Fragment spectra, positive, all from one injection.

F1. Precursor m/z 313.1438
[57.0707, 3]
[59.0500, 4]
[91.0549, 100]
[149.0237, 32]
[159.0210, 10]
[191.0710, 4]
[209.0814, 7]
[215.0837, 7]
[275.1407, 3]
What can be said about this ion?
The ion is C19H21O4+. May be an in-source fragment. Confidence 1.00. Retention 229 s. CE 27.5.
Peaks: 91.0549 C7H7+; 149.0237 C8H5O3+; 191.0710 C11H11O3+; 209.0814 C11H13O4+

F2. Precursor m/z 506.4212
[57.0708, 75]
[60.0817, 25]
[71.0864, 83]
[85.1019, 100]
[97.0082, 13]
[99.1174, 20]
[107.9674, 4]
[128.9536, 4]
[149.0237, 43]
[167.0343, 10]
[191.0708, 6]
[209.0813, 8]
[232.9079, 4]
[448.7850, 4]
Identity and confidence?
The ion is C31H56NO4+. Confidence 0.95. Retention 470 s. CE 27.5.
Peaks: 57.0708 C4H9+; 71.0864 C5H11+; 85.1019 C6H13+; 99.1174 C7H15+; 149.0237 C8H5O3+; 167.0343 C8H7O4+; 191.0708 C11H11O3+; 209.0813 C11H13O4+

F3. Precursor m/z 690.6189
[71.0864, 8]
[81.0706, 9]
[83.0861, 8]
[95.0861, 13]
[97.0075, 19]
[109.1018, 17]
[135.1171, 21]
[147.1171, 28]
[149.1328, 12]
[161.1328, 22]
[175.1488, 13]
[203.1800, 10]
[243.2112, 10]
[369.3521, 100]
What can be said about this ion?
[M+NH4]+ of CE 20:4, C47H76O2 (rule-based lipid annotation). Retention 1255 s. CE 27.5.
Peaks: 71.0864 C5H11+; 81.0706 C6H9+; 83.0861 C6H11+; 95.0861 C7H11+; 109.1018 C8H13+; 135.1171 C10H15+; 147.1171 C11H15+; 149.1328 C11H17+; 161.1328 C12H17+; 175.1488 C13H19+; 203.1800 C15H23+; 243.2112 C18H27+; 369.3521 C27H45+

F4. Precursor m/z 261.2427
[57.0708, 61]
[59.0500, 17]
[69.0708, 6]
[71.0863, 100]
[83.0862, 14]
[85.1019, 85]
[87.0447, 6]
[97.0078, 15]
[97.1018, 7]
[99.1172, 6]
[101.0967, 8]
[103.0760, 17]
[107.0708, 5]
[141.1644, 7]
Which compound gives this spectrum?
Ion C15H33O3+, likely [M+H]+ of C15H32O3; structure open. Confidence 0.94. Retention 133 s. CE 27.5.
Peaks: 57.0708 C4H9+; 59.0500 C3H7O+; 69.0708 C5H9+; 71.0863 C5H11+; 83.0862 C6H11+; 85.1019 C6H13+; 87.0447 C4H7O2+; 97.1018 C7H13+; 99.1172 C7H15+; 101.0967 C6H13O+; 103.0760 C5H11O2+; 107.0708 C4H11O3+; 141.1644 C10H21+
Possible structures for C15H32O3 [M+H]+ (probability): 2-(2-undecoxyethoxy)ethanol, CCCCCCCCCCCOCCOCCO, p=8%; 1-[2-(2-methoxyethoxy)ethoxy]decane, CCCCCCCCCCOCCOCCOC, p=6%; 2-(1-decoxypropan-2-yloxy)ethanol, CCCCCCCCCCOCC(C)OCCO, p=4%; CCCCCCCCCCOCCOCC(C)O (in silico), p=3%; other, p=79%

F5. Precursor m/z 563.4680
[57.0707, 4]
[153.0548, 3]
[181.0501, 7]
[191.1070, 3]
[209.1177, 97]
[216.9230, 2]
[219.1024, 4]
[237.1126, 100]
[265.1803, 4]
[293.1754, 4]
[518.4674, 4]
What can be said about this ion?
Ion C35H63O5+, likely [M+H]+ of C35H62O5; structure open. Confidence 0.96. Retention 644 s. CE 27.5.
Peaks: 181.0501 C9H9O4+; 209.1177 C12H17O3+; 237.1126 C13H17O4+; 293.1754 C17H25O4+

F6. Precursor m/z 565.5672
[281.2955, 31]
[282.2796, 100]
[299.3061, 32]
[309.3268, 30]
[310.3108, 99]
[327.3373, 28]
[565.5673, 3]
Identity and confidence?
The ion is C36H73N2O2+. Confidence 1.00. Retention 811 s. CE 27.5.
Peaks: 281.2955 C18H37N2+; 282.2796 C18H36NO+; 299.3061 C18H39N2O+; 309.3268 C20H41N2+; 310.3108 C20H40NO+; 327.3373 C20H43N2O+; 565.5673 C36H73N2O2+ precursor

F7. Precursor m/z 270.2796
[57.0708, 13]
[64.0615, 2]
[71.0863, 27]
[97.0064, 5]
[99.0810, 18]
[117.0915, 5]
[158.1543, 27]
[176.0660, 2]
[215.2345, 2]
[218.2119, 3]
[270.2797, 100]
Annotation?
Ion C17H36NO+, likely [M+H]+ of C17H35NO; structure open. Confidence 0.93. Retention 241 s. CE 27.5.
Peaks: 57.0708 C4H9+; 71.0863 C5H11+; 99.0810 C6H11O+; 158.1543 C9H20NO+; 270.2797 C17H36NO+ precursor
Possible structures for C17H35NO [M+H]+ (probability): N,N-bis(2-ethylhexyl)formamide, CCCCC(CC)CN(C=O)CC(CC)CCCC, p=28%; N,N-dioctylformamide, CCCCCCCCN(C=O)CCCCCCCC, p=6%; N-octylnonanamide, CCCCCCCCNC(=O)CCCCCCCC, p=4%; other, p=62%

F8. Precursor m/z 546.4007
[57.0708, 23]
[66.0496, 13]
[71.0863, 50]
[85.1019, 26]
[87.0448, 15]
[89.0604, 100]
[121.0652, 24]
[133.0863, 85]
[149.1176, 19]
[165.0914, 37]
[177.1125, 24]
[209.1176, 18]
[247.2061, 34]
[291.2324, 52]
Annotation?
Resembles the [M+NH4]+ spectrum of Nonoxynol-9 (CCCCCCCCCc1ccc(OCCOCCOCCOCCOCCOCCOCCOCCOCCO)cc1, m/z 634.4525); the precursor differs by -C4H8O2. (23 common, 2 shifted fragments) So [M+NH4]+ of C29H52O8. The formula is firmer than the structure. Retention 143 s. CE 27.5.
Peaks: 57.0708 C4H9+; 71.0863 C5H11+; 85.1019 C6H13+; 87.0448 C4H7O2+; 121.0652 C8H9O+; 165.0914 C10H13O2+; 209.1176 C12H17O3+; 247.2061 C17H27O+; 291.2324 C19H31O2+

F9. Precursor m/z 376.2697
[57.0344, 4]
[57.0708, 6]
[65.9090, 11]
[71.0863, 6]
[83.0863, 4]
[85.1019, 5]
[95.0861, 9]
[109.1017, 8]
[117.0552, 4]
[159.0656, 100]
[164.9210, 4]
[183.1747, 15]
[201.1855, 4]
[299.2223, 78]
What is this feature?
Ion C19H38NO6+, likely [M+NH4]+ of C19H34O6; structure open. Class: Glycerolipids. Confidence 1.00. Retention 200 s. CE 27.5.
Peaks: 57.0708 C4H9+; 71.0863 C5H11+; 85.1019 C6H13+; 95.0861 C7H11+; 109.1017 C8H13+; 159.0656 C7H11O4+; 183.1747 C12H23O+; 299.2223 C17H31O4+ (C2H7NO2 lost)

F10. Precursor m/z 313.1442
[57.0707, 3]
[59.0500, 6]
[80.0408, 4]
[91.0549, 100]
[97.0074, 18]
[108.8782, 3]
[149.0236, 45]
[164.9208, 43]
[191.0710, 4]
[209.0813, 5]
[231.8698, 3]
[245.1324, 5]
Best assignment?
[M+H]+ of C19H20O4: Benzyl butyl phthalate, CCCCOC(=O)c1ccccc1C(=O)OCc1ccccc1, or an isomer much like it. Confidence 0.91. Retention 1992 s. CE 27.5.
Peaks: 59.0500 C3H7O+; 91.0549 C7H7+; 149.0236 C8H5O3+; 209.0813 C11H13O4+
Possible structures for C19H20O4 [M+H]+ (probability): Benzyl butyl phthalate, CCCCOC(=O)c1ccccc1C(=O)OCc1ccccc1, p=91%; other, p=9%

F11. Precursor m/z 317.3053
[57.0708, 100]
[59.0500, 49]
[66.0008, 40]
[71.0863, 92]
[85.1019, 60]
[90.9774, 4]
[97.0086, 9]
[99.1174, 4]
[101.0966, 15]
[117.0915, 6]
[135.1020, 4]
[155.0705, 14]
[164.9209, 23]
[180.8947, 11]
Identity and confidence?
Ion C19H41O3+, likely [M+H]+ of C19H40O3; structure open. Confidence 0.97. Retention 313 s. CE 27.5.
Peaks: 57.0708 C4H9+; 59.0500 C3H7O+; 71.0863 C5H11+; 85.1019 C6H13+; 101.0966 C6H13O+; 117.0915 C6H13O2+

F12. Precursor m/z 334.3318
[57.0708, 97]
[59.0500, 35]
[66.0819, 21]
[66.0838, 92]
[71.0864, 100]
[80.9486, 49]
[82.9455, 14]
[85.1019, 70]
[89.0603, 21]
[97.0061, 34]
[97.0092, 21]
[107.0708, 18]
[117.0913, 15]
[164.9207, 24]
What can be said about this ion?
The ion is C19H44NO3+. Another ion of the same compound would help confirm this. Confidence 0.97. Retention 314 s. CE 27.5.
Peaks: 57.0708 C4H9+; 59.0500 C3H7O+; 71.0864 C5H11+; 85.1019 C6H13+; 107.0708 C4H11O3+; 117.0913 C6H13O2+

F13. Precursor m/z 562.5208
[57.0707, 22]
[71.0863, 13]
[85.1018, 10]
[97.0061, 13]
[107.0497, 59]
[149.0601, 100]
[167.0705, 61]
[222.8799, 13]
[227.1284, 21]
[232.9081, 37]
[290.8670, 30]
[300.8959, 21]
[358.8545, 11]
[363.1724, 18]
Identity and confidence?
Ion C36H68NO3+, likely [M+NH4]+ of C36H64O3; structure open. Confidence 0.98. Retention 821 s. CE 27.5.
Peaks: 57.0707 C4H9+; 71.0863 C5H11+; 85.1018 C6H13+; 107.0497 C7H7O+; 149.0601 C9H9O2+; 167.0705 C9H11O3+
Possible structures for C36H64O3 [M+NH4]+ (probability): CCCCCCCCCCCCCCCCCCCCCCCCCCCOC(=O)CCc1ccc(O)cc1 (in silico), p=9%; nonadecyl 3-(3,5-ditert-butyl-4-hydroxyphenyl)propanoate, CCCCCCCCCCCCCCCCCCCOC(=O)CCc1cc(C(C)(C)C)c(O)c(C(C)(C)C)c1 (in silico), p=4%; CCCCCCCCCCCCCCCCCCOC(=O)CCc1cc(C(C)(C)C)c(O)c(C(C)(C)CC)c1, p=3%; CCCCCCCCCCCCCCCCCC(C)OC(=O)CCc1cc(C(C)(C)C)c(O)c(C(C)(C)C)c1, p=3%; other, p=81%

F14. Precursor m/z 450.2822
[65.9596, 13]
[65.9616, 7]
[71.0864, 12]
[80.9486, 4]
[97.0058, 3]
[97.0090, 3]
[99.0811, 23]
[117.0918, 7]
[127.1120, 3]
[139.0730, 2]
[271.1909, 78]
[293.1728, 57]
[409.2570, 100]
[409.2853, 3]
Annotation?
The ion is C23H41NNaO6+. Another ion of the same compound would help confirm this. Confidence 0.95. Retention 241 s. CE 27.5.
Peaks: 71.0864 C5H11+; 99.0811 C6H11O+; 117.0918 C6H13O2+; 271.1909 C15H27O4+; 293.1728 C15H26NaO4+; 409.2570 C21H38NaO6+ (C2H3N lost)

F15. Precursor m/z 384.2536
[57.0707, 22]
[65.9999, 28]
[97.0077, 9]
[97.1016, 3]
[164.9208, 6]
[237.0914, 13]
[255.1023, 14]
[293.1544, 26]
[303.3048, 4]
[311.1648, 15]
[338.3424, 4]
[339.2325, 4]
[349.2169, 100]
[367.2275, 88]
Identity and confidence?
Ion C24H34NO3+, likely [M+NH4]+ of C24H30O3; structure open. Confidence 0.98. Retention 253 s. CE 27.5.
Peaks: 57.0707 C4H9+; 255.1023 C16H15O3+; 311.1648 C20H23O3+ (C4H11N lost); 349.2169 C24H29O2+ (H2O + NH3 lost); 367.2275 C24H31O3+ (NH3 lost)

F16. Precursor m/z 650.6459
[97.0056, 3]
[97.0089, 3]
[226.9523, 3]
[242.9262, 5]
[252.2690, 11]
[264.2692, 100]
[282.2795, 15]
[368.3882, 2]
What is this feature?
ceramide; Cer 18:1;O2/24:0; C42H83NO3; [M+H]+. Double-bond positions are not determined. Retention 1016 s. CE 27.5.
Peaks: 252.2690 C17H34N+; 264.2692 C18H34N+; 282.2795 C18H36NO+

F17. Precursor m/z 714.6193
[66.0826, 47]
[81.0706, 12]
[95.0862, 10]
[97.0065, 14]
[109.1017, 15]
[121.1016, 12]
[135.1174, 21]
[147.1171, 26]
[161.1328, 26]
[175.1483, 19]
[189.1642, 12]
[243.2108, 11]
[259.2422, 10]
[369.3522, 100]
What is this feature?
cholesteryl ester; CE 22:6; C49H76O2; [M+NH4]+. Retention 1224 s. CE 27.5.
Peaks: 81.0706 C6H9+; 95.0862 C7H11+; 109.1017 C8H13+; 121.1016 C9H13+; 135.1174 C10H15+; 147.1171 C11H15+; 161.1328 C12H17+; 175.1483 C13H19+; 189.1642 C14H21+; 243.2108 C18H27+; 259.2422 C19H31+; 369.3522 C27H45+

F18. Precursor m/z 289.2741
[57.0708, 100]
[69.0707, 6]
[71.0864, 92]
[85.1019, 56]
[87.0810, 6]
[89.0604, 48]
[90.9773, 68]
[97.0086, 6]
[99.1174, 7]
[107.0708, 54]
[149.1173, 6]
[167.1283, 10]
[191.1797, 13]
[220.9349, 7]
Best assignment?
Ion C17H37O3+, likely [M+H]+ of C17H36O3; structure open. Class: Organooxygen compounds. Confidence 0.98. Retention 211 s. CE 27.5.
Peaks: 57.0708 C4H9+; 69.0707 C5H9+; 71.0864 C5H11+; 85.1019 C6H13+; 87.0810 C5H11O+; 99.1174 C7H15+; 107.0708 C4H11O3+; 149.1173 C7H17O3+; 191.1797 C14H23+ (C3H14O3 lost)
Possible structures for C17H36O3 [M+H]+ (probability): 2-(2-tridecoxyethoxy)ethanol, CCCCCCCCCCCCCOCCOCCO, p=30%; 2-[2-(11-methyldodecoxy)ethoxy]ethanol, CC(C)CCCCCCCCCCOCCOCCO, p=4%; other, p=66%

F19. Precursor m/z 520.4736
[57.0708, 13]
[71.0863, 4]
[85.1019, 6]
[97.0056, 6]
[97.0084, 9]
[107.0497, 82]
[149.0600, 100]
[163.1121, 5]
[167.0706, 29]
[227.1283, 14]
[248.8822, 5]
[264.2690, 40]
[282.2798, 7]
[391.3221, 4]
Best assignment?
ceramide; Cer 18:1;O2/15:2; C33H61NO3; [M+H]+. Retention 693 s. CE 27.5.
Peaks: 57.0708 C4H9+; 71.0863 C5H11+; 85.1019 C6H13+; 107.0497 C7H7O+; 149.0600 C9H9O2+; 163.1121 C11H15O+; 167.0706 C9H11O3+; 264.2690 C18H34N+; 282.2798 C18H36NO+

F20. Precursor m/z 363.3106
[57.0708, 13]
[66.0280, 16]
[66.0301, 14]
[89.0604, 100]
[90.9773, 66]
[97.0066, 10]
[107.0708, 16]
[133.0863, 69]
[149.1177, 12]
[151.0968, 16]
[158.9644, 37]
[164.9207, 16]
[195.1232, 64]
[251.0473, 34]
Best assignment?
Ion C20H43O5+, likely [M+H]+ of C20H42O5; structure open. Class: Organooxygen compounds. Confidence 0.96. Retention 146 s. CE 27.5.
Peaks: 57.0708 C4H9+; 107.0708 C4H11O3+; 149.1177 C7H17O3+; 151.0968 C6H15O4+; 195.1232 C8H19O5+
Possible structures for C20H42O5 [M+H]+ (probability): 3,6,9,12-Tetraoxatetracosan-1-ol, CCCCCCCCCCCCOCCOCCOCCOCCO, p=30%; 2-[2-[2-[2-(3-methylundecoxy)ethoxy]ethoxy]ethoxy]ethanol, CCCCCCCCC(C)CCOCCOCCOCCOCCO, p=3%; 2-[2-[2-(2-dodecan-2-yloxyethoxy)ethoxy]ethoxy]ethanol, CCCCCCCCCCC(C)OCCOCCOCCOCCO, p=3%; other, p=64%

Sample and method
Organism: Homo sapiens
Mass spectrometer: Thermo Q Exactive Orbitrap
Preparation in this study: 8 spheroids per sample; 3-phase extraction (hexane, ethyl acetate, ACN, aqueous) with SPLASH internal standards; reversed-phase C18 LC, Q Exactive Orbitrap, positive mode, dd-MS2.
Treatment: adipogenic differentiation cocktail
Strain: TERT-hWA
Material: Adipocyte spheroids
Method: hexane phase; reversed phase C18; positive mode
Extract: hexane phase
Time: day 0
Dataset: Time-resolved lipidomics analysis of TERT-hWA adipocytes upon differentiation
